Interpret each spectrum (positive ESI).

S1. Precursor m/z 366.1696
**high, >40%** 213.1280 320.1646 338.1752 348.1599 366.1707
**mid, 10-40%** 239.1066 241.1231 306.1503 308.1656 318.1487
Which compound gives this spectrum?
Composition C22H24NO4+; not identified further. RT 10.3 min.
Assigned peaks: m/z 366.1707 C22H24NO4+ (precursor); m/z 348.1599 C22H22NO3+ (loss of H2O); m/z 338.1752 C21H24NO3+ (loss of CO); m/z 320.1646 C21H22NO2+ (loss of CH2O2); m/z 318.1487 C21H20NO2+ (loss of CH4O2); m/z 308.1656 C20H22NO2+ (loss of C2H2O2); m/z 306.1503 C20H20NO2+ (loss of C2H4O2); m/z 241.1231 C16H17O2+ (loss of C6H7NO2); m/z 239.1066 C16H15O2+ (loss of C6H9NO2); m/z 213.1280 C15H17O+ (loss of C7H7NO3)

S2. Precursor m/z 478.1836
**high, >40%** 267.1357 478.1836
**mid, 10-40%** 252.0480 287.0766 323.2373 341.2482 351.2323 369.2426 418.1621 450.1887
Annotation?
Composition C25H29NNaO7+; not identified further. Another ion of the same compound would help confirm this. RT 10.4 min.
Assigned peaks: m/z 478.1836 C25H29NNaO7+ (precursor); m/z 450.1887 C24H29NNaO6+ (loss of CO); m/z 287.0766 C13H14NNaO5+•; m/z 267.1357 C16H20NaO2+; m/z 252.0480 C9H11NNaO6+

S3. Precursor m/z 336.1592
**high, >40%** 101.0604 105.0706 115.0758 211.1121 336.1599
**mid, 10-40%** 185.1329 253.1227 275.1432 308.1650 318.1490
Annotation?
Composition C21H22NO3+; not identified further. RT 10.4 min.
Assigned peaks: m/z 336.1599 C21H22NO3+ (precursor); m/z 318.1490 C21H20NO2+ (loss of H2O); m/z 308.1650 C20H22NO2+ (loss of CO); m/z 275.1432 C20H19O+ (loss of CH3NO2); m/z 253.1227 C17H17O2+ (loss of C4H5NO); m/z 211.1121 C15H15O+ (loss of C6H7NO2); m/z 185.1329 C14H17+ (loss of C7H5NO3); m/z 115.0758 C6H11O2+; m/z 105.0706 C8H9+; m/z 101.0604 C5H9O2+

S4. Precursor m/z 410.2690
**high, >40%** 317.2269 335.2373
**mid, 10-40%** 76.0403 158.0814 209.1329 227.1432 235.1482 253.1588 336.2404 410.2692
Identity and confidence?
Composition C26H36NO3+; not identified further. Another ion of the same compound would help confirm this. RT 10.4 min.
Assigned peaks: m/z 410.2692 C26H36NO3+ (precursor); m/z 335.2373 C24H31O+ (loss of C2H5NO2); m/z 317.2269 C24H29+ (loss of C2H7NO3); m/z 253.1588 C18H21O+ (loss of C8H15NO2); m/z 235.1482 C18H19+ (loss of C8H17NO3); m/z 227.1432 C16H19O+ (loss of C10H17NO2); m/z 209.1329 C16H17+; m/z 158.0814 C7H12NO3+; m/z 76.0403 C2H6NO2+

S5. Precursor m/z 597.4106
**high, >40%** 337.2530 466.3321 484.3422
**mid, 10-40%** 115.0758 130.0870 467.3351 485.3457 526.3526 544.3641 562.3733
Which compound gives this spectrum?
C32H57N2O8+; most likely C32H53NO8 as [M+NH4]+. No structure assigned. Class: Steroids and steroid derivatives. RT 10.4 min.
Assigned peaks: m/z 544.3641 C32H50NO6+ (loss of 2 H2O + NH3); m/z 484.3422 C30H46NO4+ (loss of C2H11NO4); m/z 466.3321 C30H44NO3+ (loss of C2H13NO5); m/z 130.0870 C6H12NO2+; m/z 115.0758 C6H11O2+

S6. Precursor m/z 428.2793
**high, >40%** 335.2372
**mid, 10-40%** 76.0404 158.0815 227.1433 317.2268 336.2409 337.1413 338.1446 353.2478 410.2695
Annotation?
Composition C26H38NO4+; not identified further. Class: Steroids and steroid derivatives. RT 10.4 min.
Assigned peaks: m/z 410.2695 C26H36NO3+ (loss of H2O); m/z 353.2478 C24H33O2+ (loss of C2H5NO2); m/z 335.2372 C24H31O+ (loss of C2H7NO3); m/z 317.2268 C24H29+ (loss of C2H9NO4); m/z 227.1433 C16H19O+; m/z 158.0815 C7H12NO3+; m/z 76.0404 C2H6NO2+

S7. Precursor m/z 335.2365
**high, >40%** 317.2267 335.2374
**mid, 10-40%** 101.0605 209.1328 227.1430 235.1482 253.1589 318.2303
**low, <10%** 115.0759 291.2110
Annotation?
Best ion formula, uncertain: C24H31O+. Co-elutes with S4, which gives this ion as a fragment: possibly formed in the source. RT 10.4 min.
Assigned peaks: m/z 335.2374 C24H31O+ (precursor); m/z 317.2267 C24H29+ (loss of H2O); m/z 291.2110 C22H27+ (loss of C2H4O); m/z 253.1589 C18H21O+ (loss of C6H10); m/z 235.1482 C18H19+ (loss of C6H12O); m/z 227.1430 C16H19O+ (loss of C8H12); m/z 209.1328 C16H17+ (loss of C8H14O)

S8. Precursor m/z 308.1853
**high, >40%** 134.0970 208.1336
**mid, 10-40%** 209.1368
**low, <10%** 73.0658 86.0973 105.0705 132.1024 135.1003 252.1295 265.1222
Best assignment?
C17H26NO4+; most likely C17H25NO4 as [M+H]+. No structure assigned. Class: Carboxylic acids and derivatives. RT 10.4 min.
Assigned peaks: m/z 208.1336 C12H18NO2+ (loss of C5H8O2); m/z 134.0970 C9H12N+ (loss of C8H14O4); m/z 73.0658 C4H9O+

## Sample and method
Sample origin: Fusarium fujikuroi
Instrument: Q Exactive
Treatment: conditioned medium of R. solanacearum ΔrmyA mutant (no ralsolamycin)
Material: culture extract
Medium: low-nitrogen ICI medium (6 mM NH4NO3)
Title: Fusarium
Keywords: Co-Culture 10% ICI 100% ICI
